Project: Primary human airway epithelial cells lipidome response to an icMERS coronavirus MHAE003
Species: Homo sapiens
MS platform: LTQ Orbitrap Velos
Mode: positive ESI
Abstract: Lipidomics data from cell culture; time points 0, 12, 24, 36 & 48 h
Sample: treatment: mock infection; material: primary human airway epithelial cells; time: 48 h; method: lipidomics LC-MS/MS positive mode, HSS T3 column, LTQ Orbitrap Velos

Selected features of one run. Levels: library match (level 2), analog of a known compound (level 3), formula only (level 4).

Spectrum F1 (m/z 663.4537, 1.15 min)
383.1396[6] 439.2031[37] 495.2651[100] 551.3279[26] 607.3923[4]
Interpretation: Level 2: Tris(2,4-di-tert-butylphenyl)phosphate | C42H63O4P | [M+H]+ | O=P(Oc1ccc(C(C)(C)C)cc1C(C)(C)C)(Oc1ccc(C(C)(C)C)cc1C(C)(C)C)Oc1ccc(C(C)(C)C)cc1C(C)(C)C.
Peak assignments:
607.3923: C38H56O4P+ (loss of C4H8)
551.3279: C34H48O4P+
495.2651: C30H40O4P+
439.2031: C26H32O4P+
383.1396: C22H24O4P+

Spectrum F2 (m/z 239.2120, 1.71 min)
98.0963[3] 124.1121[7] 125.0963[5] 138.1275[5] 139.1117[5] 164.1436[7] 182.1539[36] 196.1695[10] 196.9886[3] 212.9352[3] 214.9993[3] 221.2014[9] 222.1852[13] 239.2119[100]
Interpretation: Composition C14H27N2O+; not identified further.
Peak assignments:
239.2119: precursor
222.1852: C14H24NO+ (loss of NH3)
221.2014: C14H25N2+ (loss of H2O)
196.1695: C12H22NO+ (loss of C2H5N)
182.1539: C11H20NO+ (loss of C3H7N)
164.1436: C11H18N+ (loss of C3H9NO)
139.1117: C9H15O+
138.1275: C9H16N+
125.0963: C8H13O+
124.1121: C8H14N+
98.0963: C6H12N+

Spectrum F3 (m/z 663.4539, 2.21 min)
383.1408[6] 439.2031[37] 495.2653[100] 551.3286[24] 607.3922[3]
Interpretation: [M+H]+ of Tris(2,4-di-tert-butylphenyl)phosphate (C42H63O4P); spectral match. CC(C)(C)c1ccc(OP(=O)(Oc2ccc(C(C)(C)C)cc2C(C)(C)C)Oc2ccc(C(C)(C)C)cc2C(C)(C)C)c(C(C)(C)C)c1.
Peak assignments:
607.3922: C38H56O4P+ (loss of C4H8)
551.3286: C34H48O4P+
495.2653: C30H40O4P+
439.2031: C26H32O4P+
383.1408: C22H24O4P+

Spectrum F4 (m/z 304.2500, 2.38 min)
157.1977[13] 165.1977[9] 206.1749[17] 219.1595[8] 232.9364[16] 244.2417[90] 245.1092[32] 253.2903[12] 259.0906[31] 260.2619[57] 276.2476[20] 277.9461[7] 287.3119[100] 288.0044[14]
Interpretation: Not annotated.

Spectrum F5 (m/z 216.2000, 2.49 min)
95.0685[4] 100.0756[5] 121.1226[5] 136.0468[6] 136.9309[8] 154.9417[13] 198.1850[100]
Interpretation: Unassigned.

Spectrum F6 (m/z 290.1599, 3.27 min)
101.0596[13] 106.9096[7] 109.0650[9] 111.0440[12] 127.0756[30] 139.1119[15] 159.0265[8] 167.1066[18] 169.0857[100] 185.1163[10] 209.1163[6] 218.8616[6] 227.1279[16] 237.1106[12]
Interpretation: Likely formula C13H20O6 ([M+NH4]+, ion C13H24NO6+).
Ranked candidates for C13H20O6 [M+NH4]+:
6,8-dioxotridecanedioic acid, O=C(O)CCCCC(=O)CC(=O)CCCCC(=O)O 0.05
CCC1CC(=O)OC(C)CC(=O)OC(C)CC(=O)O1 0.03
CC(C)(CC(=O)CC(=O)CC(C)(C)C(=O)O)C(=O)O (in silico) 0.03
other 0.89
Peak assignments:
237.1106: C13H17O4+ (loss of 2 H2O + NH3)
227.1279: C12H19O4+ (loss of CH5NO2)
209.1163: C12H17O3+ (loss of CH7NO3)
185.1163: C10H17O3+
169.0857: C9H13O3+
167.1066: C10H15O2+
139.1119: C9H15O+
127.0756: C7H11O2+
111.0440: C6H7O2+
109.0650: C7H9O+
101.0596: C5H9O2+

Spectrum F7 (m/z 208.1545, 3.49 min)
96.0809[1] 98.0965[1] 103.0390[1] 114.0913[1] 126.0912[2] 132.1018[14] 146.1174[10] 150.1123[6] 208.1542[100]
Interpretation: Composition C9H22NO4+; not identified further.
Ranked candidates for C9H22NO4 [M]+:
tris(2-hydroxyethyl)-(2-hydroxypropyl)azanium, CC(O)C[N+](CCO)(CCO)CCO 0.19
tris(2-hydroxyethyl)-(3-hydroxypropyl)azanium, OCCC[N+](CCO)(CCO)CCO 0.09
other 0.72
Peak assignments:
208.1542: precursor
150.1123: C6H16NO3+ (loss of C3H6O)
146.1174: C7H16NO2+ (loss of C2H6O2)
132.1018: C6H14NO2+ (loss of C3H8O2)
126.0912: C7H12NO+ (loss of C2H10O3)
114.0913: C6H12NO+ (loss of C3H10O3)
103.0390: C4H7O3+
98.0965: C6H12N+
96.0809: C6H10N+

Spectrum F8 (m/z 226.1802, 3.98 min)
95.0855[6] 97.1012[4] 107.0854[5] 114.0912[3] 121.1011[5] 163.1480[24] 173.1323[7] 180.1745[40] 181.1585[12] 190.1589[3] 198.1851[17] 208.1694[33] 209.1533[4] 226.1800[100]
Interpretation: Composition C13H24NO2+; not identified further.
Peak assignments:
226.1800: precursor
209.1533: C13H21O2+ (loss of NH3)
208.1694: C13H22NO+ (loss of H2O)
198.1851: C12H24NO+ (loss of CO)
190.1589: C13H20N+ (loss of 2 H2O)
181.1585: C12H21O+ (loss of CH3NO)
180.1745: C12H22N+ (loss of CH2O2)
173.1323: C13H17+ (loss of 2 H2O + NH3)
163.1480: C12H19+ (loss of CH5NO2)
121.1011: C9H13+
114.0912: C6H12NO+
107.0854: C8H11+
97.1012: C7H13+
95.0855: C7H11+

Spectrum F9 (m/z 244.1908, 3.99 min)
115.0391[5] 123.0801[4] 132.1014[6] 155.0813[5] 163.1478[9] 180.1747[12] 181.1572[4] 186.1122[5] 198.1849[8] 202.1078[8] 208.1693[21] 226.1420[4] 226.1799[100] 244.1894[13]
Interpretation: Likely formula C13H25NO3 ([M+H]+, ion C13H26NO3+).
Peak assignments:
244.1894: precursor
226.1799: C13H24NO2+ (loss of H2O)
208.1693: C13H22NO+ (loss of 2 H2O)
198.1849: C12H24NO+ (loss of CH2O2)
186.1122: C9H16NO3+ (loss of C4H10)
180.1747: C12H22N+ (loss of CH2O2 + H2O)
163.1478: C12H19+ (loss of CH7NO3)
132.1014: C6H14NO2+
123.0801: C8H11O+
115.0391: C5H7O3+

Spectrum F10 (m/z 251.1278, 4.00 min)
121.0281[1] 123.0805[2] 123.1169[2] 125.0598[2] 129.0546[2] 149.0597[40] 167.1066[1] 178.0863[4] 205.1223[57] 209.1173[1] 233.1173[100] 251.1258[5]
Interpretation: Likely formula C14H18O4 ([M+H]+, ion C14H19O4+).
Ranked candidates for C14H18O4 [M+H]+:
5-(4-ethoxyphenyl)-3-methyl-5-oxopentanoic acid, CCOc1ccc(C(=O)CC(C)CC(=O)O)cc1 0.22
6-(4-ethoxyphenyl)-6-oxohexanoic acid, CCOc1ccc(C(=O)CCCCC(=O)O)cc1 0.17
other 0.61
Peak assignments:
251.1258: precursor
233.1173: C14H17O3+ (loss of H2O)
205.1223: C13H17O2+ (loss of CH2O2)
149.0597: C9H9O2+

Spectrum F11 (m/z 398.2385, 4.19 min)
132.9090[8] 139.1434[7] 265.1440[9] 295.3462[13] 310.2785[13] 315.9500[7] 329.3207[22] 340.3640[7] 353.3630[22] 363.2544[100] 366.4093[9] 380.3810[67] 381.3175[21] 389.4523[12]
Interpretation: Not annotated.

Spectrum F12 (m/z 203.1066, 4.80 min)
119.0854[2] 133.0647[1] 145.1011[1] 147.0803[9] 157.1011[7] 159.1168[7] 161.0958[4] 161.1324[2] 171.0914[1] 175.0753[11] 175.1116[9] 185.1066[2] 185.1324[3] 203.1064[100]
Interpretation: Composition C13H15O2+; not identified further.
Peak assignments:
203.1064: precursor
175.1116: C12H15O+ (loss of CO)
175.0753: C11H11O2+ (loss of C2H4)
161.0958: C11H13O+ (loss of C2H2O)
159.1168: C12H15+ (loss of CO2)
157.1011: C12H13+ (loss of CH2O2)
147.0803: C10H11O+ (loss of C3H4O)
145.1011: C11H13+ (loss of C2H2O2)
133.0647: C9H9O+ (loss of C4H6O)
119.0854: C9H11+ (loss of C4H4O2)

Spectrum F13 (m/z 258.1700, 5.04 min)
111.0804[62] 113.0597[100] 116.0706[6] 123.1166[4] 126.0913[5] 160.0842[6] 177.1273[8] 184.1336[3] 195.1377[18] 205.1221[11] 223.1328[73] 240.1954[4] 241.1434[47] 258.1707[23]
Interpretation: Composition C13H24NO4+; not identified further.
Peak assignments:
258.1707: precursor
241.1434: C13H21O4+ (loss of NH3)
223.1328: C13H19O3+ (loss of H2O + NH3)
205.1221: C13H17O2+ (loss of 2 H2O + NH3)
195.1377: C12H19O2+ (loss of CH5NO2)
177.1273: C12H17O+ (loss of CH7NO3)
123.1166: C9H15+
113.0597: C6H9O2+
111.0804: C7H11O+

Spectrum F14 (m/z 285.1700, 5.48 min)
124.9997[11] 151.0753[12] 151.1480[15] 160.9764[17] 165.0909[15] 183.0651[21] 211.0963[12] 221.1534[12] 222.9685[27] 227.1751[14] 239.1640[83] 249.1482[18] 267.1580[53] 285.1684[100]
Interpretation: Likely formula C15H24O5 ([M+H]+, ion C15H25O5+).
Peak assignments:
285.1684: precursor
267.1580: C15H23O4+ (loss of H2O)
249.1482: C15H21O3+ (loss of 2 H2O)
239.1640: C14H23O3+ (loss of CH2O2)
221.1534: C14H21O2+ (loss of CH2O2 + H2O)
211.0963: C11H15O4+ (loss of C4H10O)
183.0651: C9H11O4+
165.0909: C10H13O2+
151.1480: C11H19+
151.0753: C9H11O2+

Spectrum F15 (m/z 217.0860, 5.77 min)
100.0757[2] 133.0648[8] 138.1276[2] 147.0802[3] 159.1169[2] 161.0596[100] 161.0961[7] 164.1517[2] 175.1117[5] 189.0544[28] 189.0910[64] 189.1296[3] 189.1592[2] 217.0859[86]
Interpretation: Composition C13H13O3+; not identified further.
Peak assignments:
217.0859: precursor
189.0910: C12H13O2+ (loss of CO)
189.0544: C11H9O3+ (loss of C2H4)
161.0961: C11H13O+ (loss of C2O2)
161.0596: C10H9O2+ (loss of C3H4O)
133.0648: C9H9O+ (loss of C4H4O2)

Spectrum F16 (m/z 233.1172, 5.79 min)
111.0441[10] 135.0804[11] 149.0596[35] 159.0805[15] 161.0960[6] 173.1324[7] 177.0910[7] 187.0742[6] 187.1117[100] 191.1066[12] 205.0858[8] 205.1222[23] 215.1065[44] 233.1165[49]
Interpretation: Composition C14H17O3+; not identified further.
Peak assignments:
233.1165: precursor
215.1065: C14H15O2+ (loss of H2O)
205.1222: C13H17O2+ (loss of CO)
205.0858: C12H13O3+ (loss of C2H4)
191.1066: C12H15O2+ (loss of C2H2O)
187.1117: C13H15O+ (loss of CH2O2)
187.0742: C12H11O2+ (loss of C2H6O)
177.0910: C11H13O2+ (loss of C3H4O)
161.0960: C11H13O+ (loss of C3H4O2)
159.0805: C11H11O+ (loss of C3H6O2)
149.0596: C9H9O2+ (loss of C5H8O)
135.0804: C9H11O+ (loss of C5H6O2)
111.0441: C6H7O2+

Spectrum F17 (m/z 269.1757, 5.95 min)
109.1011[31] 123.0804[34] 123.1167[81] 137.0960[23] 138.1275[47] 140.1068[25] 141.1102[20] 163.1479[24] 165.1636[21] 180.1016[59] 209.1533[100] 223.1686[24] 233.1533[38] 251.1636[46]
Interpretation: Composition C15H25O4+; not identified further.
Peak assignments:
251.1636: C15H23O3+ (loss of H2O)
233.1533: C15H21O2+ (loss of 2 H2O)
223.1686: C14H23O2+ (loss of CH2O2)
209.1533: C13H21O2+ (loss of C2H4O2)
165.1636: C12H21+
163.1479: C12H19+
137.0960: C9H13O+
123.1167: C9H15+
123.0804: C8H11O+
109.1011: C8H13+

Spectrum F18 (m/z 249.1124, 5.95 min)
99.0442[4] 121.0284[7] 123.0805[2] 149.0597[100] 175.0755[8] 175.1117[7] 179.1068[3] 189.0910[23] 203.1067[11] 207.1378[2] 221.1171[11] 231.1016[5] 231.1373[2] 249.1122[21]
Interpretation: Composition C14H17O4+; not identified further.
Peak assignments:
249.1122: precursor
231.1016: C14H15O3+ (loss of H2O)
221.1171: C13H17O3+ (loss of CO)
203.1067: C13H15O2+ (loss of CH2O2)
189.0910: C12H13O2+ (loss of C2H4O2)
175.1117: C12H15O+ (loss of C2H2O3)
175.0755: C11H11O2+ (loss of C3H6O2)
149.0597: C9H9O2+
121.0284: C7H5O2+

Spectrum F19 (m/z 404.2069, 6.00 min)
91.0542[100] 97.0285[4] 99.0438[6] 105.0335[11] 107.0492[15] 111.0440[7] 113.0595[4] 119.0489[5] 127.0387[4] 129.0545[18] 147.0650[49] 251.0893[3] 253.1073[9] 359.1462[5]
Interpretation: Composition C22H30NO6+; not identified further.
Peak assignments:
253.1073: C13H17O5+
147.0650: C6H11O4+
129.0545: C6H9O3+
127.0387: C6H7O3+
119.0489: C8H7O+
113.0595: C6H9O2+
111.0440: C6H7O2+
107.0492: C7H7O+
105.0335: C7H5O+
99.0438: C5H7O2+
91.0542: C7H7+

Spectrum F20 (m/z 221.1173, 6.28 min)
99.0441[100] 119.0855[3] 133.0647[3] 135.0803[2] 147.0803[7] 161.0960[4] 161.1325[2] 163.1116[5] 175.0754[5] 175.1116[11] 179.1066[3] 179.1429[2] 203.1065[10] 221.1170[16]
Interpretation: Likely formula C13H16O3 ([M+H]+, ion C13H17O3+).
Ranked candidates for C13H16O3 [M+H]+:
5-(4-ethoxyphenyl)-5-methyloxolan-2-one, CCOc1ccc(C2(C)CCC(=O)O2)cc1 0.10
1-(4-ethoxyphenyl)pentane-1,4-dione, CCOc1ccc(C(=O)CCC(C)=O)cc1 0.04
other 0.86
Peak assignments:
221.1170: precursor
203.1065: C13H15O2+ (loss of H2O)
175.1116: C12H15O+ (loss of CH2O2)
175.0754: C11H11O2+ (loss of C2H6O)
163.1116: C11H15O+ (loss of C2H2O2)
147.0803: C10H11O+ (loss of C3H6O2)
99.0441: C5H7O2+

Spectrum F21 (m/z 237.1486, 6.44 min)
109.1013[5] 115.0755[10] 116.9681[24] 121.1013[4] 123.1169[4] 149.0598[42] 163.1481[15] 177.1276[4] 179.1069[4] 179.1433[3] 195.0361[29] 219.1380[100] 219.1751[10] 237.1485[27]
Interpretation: Likely formula C14H20O3 ([M+H]+, ion C14H21O3+).
Peak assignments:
237.1485: precursor
219.1380: C14H19O2+ (loss of H2O)
163.1481: C12H19+ (loss of C2H2O3)
149.0598: C9H9O2+ (loss of C5H12O)
115.0755: C6H11O2+
109.1013: C8H13+

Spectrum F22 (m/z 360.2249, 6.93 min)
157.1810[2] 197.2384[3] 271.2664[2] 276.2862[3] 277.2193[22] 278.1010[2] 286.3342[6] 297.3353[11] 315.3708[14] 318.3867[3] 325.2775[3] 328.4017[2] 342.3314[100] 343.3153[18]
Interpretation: No annotation.

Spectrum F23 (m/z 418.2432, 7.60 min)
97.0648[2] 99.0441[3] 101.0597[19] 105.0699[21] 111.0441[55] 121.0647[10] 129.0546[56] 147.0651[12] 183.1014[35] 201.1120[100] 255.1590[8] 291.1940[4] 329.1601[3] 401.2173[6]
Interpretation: Composition C20H36NO8+; not identified further.
Peak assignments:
401.2173: C20H33O8+ (loss of NH3)
255.1590: C14H23O4+
201.1120: C10H17O4+
183.1014: C10H15O3+
147.0651: C6H11O4+
129.0546: C6H9O3+
121.0647: C8H9O+
111.0441: C6H7O2+
105.0699: C8H9+
101.0597: C5H9O2+

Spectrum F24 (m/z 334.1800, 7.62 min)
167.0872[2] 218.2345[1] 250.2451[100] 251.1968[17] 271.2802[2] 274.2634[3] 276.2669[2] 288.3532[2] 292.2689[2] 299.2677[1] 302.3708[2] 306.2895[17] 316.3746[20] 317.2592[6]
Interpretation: Unassigned.

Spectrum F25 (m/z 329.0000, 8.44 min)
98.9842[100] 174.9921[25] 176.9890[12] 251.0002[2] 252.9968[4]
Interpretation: Likely formula C10H14N2O4S2 ([M+K]+, ion C10H14KN2O4S2+). Likely class: Benzene and substituted derivatives.
Peak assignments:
176.9890: C6H6KN2S+
98.9842: C2H4KO2+

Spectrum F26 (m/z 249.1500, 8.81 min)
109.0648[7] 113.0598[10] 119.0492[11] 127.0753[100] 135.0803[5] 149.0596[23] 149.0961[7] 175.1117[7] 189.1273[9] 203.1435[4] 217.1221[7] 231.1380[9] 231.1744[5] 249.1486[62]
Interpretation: Likely formula C15H20O3 ([M+H]+, ion C15H21O3+).
Peak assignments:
249.1486: precursor
231.1380: C15H19O2+ (loss of H2O)
217.1221: C14H17O2+ (loss of CH4O)
189.1273: C13H17O+ (loss of C2H4O2)
175.1117: C12H15O+ (loss of C3H6O2)
149.0961: C10H13O+
149.0596: C9H9O2+
135.0803: C9H11O+
127.0753: C7H11O2+
119.0492: C8H7O+
113.0598: C6H9O2+
109.0648: C7H9O+

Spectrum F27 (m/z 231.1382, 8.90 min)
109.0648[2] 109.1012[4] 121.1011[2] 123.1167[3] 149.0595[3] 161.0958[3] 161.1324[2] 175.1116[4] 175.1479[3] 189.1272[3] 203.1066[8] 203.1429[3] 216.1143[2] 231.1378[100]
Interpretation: Composition C15H19O2+; not identified further.
Peak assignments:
231.1378: precursor
216.1143: C14H16O2+•
203.1429: C14H19O+ (loss of CO)
203.1066: C13H15O2+ (loss of C2H4)
189.1272: C13H17O+ (loss of C2H2O)
175.1479: C13H19+ (loss of C2O2)
175.1116: C12H15O+ (loss of C3H4O)
161.1324: C12H17+ (loss of C3H2O2)
161.0958: C11H13O+ (loss of C4H6O)
149.0595: C9H9O2+ (loss of C6H10)
123.1167: C9H15+
121.1011: C9H13+
109.1012: C8H13+
109.0648: C7H9O+

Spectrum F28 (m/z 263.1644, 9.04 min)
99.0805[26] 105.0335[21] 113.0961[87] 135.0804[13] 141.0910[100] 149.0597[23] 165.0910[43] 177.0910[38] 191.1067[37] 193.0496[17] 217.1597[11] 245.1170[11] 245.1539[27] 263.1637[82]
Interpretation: Likely formula C16H22O3 ([M+H]+, ion C16H23O3+).
Peak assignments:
263.1637: precursor
245.1539: C16H21O2+ (loss of H2O)
217.1597: C15H21O+ (loss of CH2O2)
191.1067: C12H15O2+ (loss of C4H8O)
177.0910: C11H13O2+ (loss of C5H10O)
165.0910: C10H13O2+ (loss of C6H10O)
149.0597: C9H9O2+
141.0910: C8H13O2+
135.0804: C9H11O+
113.0961: C7H13O+
105.0335: C7H5O+
99.0805: C6H11O+

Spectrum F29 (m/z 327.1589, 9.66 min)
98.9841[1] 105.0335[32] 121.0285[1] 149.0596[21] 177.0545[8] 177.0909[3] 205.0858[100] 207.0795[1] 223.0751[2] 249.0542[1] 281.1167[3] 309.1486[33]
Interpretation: Composition C20H23O4+; not identified further.
Peak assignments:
309.1486: C20H21O3+ (loss of H2O)
205.0858: C12H13O3+
177.0545: C10H9O3+
149.0596: C9H9O2+
105.0335: C7H5O+

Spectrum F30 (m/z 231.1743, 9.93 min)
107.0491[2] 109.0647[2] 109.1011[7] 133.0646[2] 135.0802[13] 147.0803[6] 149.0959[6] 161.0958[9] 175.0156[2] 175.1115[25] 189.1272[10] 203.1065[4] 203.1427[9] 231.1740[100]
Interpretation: Composition C16H23O+; not identified further.
Peak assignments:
231.1740: precursor
203.1427: C14H19O+ (loss of C2H4)
189.1272: C13H17O+ (loss of C3H6)
175.1115: C12H15O+ (loss of C4H8)
161.0958: C11H13O+ (loss of C5H10)
149.0959: C10H13O+ (loss of C6H10)
147.0803: C10H11O+ (loss of C6H12)
135.0802: C9H11O+ (loss of C7H12)
133.0646: C9H9O+ (loss of C7H14)
109.1011: C8H13+
109.0647: C7H9O+
107.0491: C7H7O+
